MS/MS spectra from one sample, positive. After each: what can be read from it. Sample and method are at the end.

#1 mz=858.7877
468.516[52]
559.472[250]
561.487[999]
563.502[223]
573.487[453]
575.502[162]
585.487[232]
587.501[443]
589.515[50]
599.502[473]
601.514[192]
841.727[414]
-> Formula C55H100O5 ([M+NH4]+), rings plus double bonds: 6. No structure assigned. Retention time: 10.1 min.
Fragment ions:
  m/z 559.472 C36H63O4+
  m/z 561.487 C36H65O4+
  m/z 563.502 C36H67O4+
  m/z 573.487 C37H65O4+
  m/z 575.502 C37H67O4+
  m/z 587.501 C38H67O4+
  m/z 589.515 C38H69O4+

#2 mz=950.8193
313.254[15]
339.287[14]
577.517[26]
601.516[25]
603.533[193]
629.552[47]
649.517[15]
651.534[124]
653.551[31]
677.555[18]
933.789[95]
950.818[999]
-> Composition C61H108NO6+; not identified further. Likely class: Glycerolipids. Retention time: 10.4 min.
Fragment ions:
  m/z 339.287 C21H39O3+
  m/z 577.517 C37H69O4+
  m/z 601.516 C39H69O4+
  m/z 603.533 C39H71O4+
  m/z 649.517 C43H69O4+
  m/z 651.534 C43H71O4+
  m/z 653.551 C43H73O4+
  m/z 933.789 C61H105O6+ loss of NH3
  m/z 950.818 precursor

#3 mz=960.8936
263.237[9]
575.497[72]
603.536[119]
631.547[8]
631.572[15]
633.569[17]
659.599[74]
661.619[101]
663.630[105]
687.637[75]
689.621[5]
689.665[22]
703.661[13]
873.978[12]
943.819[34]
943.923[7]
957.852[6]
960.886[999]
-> Level 4: C61H118NO6+. Retention time: 11.3 min.
Fragment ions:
  m/z 263.237 C18H31O+
  m/z 603.536 C39H71O4+
  m/z 633.569 C40H75NO4+•
  m/z 659.599 C43H79O4+
  m/z 663.630 C43H83O4+
  m/z 703.661 C46H87O4+
  m/z 960.886 precursor

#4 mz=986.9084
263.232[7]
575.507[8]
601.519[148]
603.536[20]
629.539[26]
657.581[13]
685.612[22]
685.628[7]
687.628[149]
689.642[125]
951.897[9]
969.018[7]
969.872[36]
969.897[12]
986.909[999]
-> Composition C63H120NO6+; not identified further. Likely class: Glycerolipids. Retention time: 11.3 min.
Fragment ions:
  m/z 601.519 C39H69O4+
  m/z 603.536 C39H71O4+
  m/z 629.539 C40H71NO4+•
  m/z 657.581 C43H77O4+
  m/z 685.612 C45H81O4+
  m/z 687.628 C45H83O4+
  m/z 689.642 C45H85O4+
  m/z 986.909 precursor

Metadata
Species: Mus musculus
Sample: treatment: high-fat diet; strain: C57BL/6; time: 16 weeks of age; material: dorsal root ganglia
Study: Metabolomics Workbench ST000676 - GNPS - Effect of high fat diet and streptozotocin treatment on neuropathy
